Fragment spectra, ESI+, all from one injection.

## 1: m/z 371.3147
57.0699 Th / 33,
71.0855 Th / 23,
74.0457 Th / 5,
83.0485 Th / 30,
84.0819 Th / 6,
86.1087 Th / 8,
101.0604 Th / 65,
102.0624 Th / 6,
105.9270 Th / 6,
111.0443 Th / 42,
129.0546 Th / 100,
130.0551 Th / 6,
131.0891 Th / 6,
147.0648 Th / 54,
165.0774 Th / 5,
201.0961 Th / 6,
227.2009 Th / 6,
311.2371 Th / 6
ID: Peaks explained: 147.0648 C6H11O4+, 129.0546 C6H9O3+, 111.0443 C6H7O2+, 101.0604 C5H9O2+. Level 3: C22H42O4 | [M+H]+ | Di(2-ethylhexyl) adipate or isomer | CCCCC(CC)COC(=O)CCCCC(=O)OCC(CC)CCCC. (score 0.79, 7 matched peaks). Observed at 14.6 min.

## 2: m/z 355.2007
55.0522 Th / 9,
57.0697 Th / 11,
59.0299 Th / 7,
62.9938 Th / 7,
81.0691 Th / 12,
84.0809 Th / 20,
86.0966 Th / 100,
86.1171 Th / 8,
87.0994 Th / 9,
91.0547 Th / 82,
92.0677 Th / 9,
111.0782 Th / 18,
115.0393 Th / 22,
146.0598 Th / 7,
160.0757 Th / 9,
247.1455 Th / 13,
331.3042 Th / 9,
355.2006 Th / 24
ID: Main product ions: 247.1455 C14H19N2O2+, 115.0393 C5H7O3+, 91.0547 C7H7+, 86.0966 C5H12N+, 84.0809 C5H10N+, 81.0691 C6H9+. Composition C21H27N2O3+; not identified further. Observed at 14.7 min.

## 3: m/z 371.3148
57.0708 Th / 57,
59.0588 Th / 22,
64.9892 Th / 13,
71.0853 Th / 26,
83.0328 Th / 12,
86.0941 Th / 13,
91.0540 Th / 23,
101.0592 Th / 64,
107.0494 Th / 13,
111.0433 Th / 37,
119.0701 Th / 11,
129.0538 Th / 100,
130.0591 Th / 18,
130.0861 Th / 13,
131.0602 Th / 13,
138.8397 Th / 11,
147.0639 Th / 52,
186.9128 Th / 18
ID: Assigned ions: 129.0538 C6H9O3+, 101.0592 C5H9O2+. Composition C22H43O4+; not identified further. Observed at 14.6 min.

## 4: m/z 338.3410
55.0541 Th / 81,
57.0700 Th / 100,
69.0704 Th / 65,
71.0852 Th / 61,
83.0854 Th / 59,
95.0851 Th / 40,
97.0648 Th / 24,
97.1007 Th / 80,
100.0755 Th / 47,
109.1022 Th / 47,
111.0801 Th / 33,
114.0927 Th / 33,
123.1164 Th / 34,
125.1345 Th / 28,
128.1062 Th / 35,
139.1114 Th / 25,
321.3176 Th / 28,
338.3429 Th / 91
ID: Fragments: 57.0700 C4H9+, 55.0541 C4H7+. [M+H]+ of FA 22:1 amide, C22H43NO. Observed at 14.6 min.

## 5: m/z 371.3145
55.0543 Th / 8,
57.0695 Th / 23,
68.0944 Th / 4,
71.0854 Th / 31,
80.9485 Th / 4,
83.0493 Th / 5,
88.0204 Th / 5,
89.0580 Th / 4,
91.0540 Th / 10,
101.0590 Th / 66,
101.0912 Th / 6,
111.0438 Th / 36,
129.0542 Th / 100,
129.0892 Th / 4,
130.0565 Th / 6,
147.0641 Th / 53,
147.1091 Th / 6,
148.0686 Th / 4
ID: Fragment formulas: 147.0641 C6H11O4+, 129.0542 C6H9O3+, 111.0438 C6H7O2+, 101.0590 C5H9O2+. [M+H]+ of C22H42O4. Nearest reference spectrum Di(2-ethylhexyl) adipate, CCCCC(CC)COC(=O)CCCCC(=O)OCC(CC)CCCC; the fit is partial, so an isomer is as likely. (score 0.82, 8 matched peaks). Observed at 14.3 min.

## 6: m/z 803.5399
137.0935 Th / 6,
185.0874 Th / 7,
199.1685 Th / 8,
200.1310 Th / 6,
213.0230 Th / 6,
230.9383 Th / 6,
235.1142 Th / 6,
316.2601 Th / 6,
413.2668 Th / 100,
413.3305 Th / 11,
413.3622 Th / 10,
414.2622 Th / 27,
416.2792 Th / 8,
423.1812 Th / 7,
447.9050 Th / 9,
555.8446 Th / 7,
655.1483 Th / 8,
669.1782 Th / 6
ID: Main product ions: 423.1812 C25H27O6+, 413.3622 C25H49O4+, 199.1685 C12H23O2+, 137.0935 C7H14NaO+. Composition C48H76NaO8+; not identified further. Observed at 14.2 min.

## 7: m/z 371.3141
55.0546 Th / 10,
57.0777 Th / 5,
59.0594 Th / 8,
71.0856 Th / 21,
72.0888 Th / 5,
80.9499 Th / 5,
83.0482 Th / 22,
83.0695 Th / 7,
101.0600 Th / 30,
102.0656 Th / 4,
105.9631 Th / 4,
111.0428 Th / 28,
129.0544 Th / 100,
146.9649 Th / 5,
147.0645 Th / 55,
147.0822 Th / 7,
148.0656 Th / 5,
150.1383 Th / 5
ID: Fragments: 147.0645 C6H11O4+, 129.0544 C6H9O3+, 111.0428 C6H7O2+, 101.0600 C5H9O2+, 83.0482 C5H7O+, 71.0856 C5H11+. Level 3: C22H42O4 | [M+H]+ | Di(2-ethylhexyl) adipate or isomer | O=C(CCCCC(=O)OCC(CC)CCCC)OCC(CC)CCCC. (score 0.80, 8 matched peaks). Observed at 14.4 min.

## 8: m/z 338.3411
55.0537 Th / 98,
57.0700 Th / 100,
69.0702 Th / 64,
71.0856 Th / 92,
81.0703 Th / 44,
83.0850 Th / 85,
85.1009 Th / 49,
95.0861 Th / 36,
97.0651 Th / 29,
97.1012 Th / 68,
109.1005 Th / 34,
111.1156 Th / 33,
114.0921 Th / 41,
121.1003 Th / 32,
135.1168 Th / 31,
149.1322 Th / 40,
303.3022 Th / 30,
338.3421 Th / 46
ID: Main product ions: 57.0700 C4H9+, 55.0537 C4H7+. Ion C22H44NO+, likely [M+H]+ of C22H43NO; structure open. Likely class: Fatty Acyls. Observed at 14.6 min.

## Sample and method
Source: Nepenthes x ventrata
Mass spectrometer: Bruker Daltonics maXis series
Run details: time: 72 h; treatment: fed Drosophila melanogaster; method: diluted 1:10 injection, positive mode; material: pitcher tissue; extract: non-polar (MTBE)
Dataset: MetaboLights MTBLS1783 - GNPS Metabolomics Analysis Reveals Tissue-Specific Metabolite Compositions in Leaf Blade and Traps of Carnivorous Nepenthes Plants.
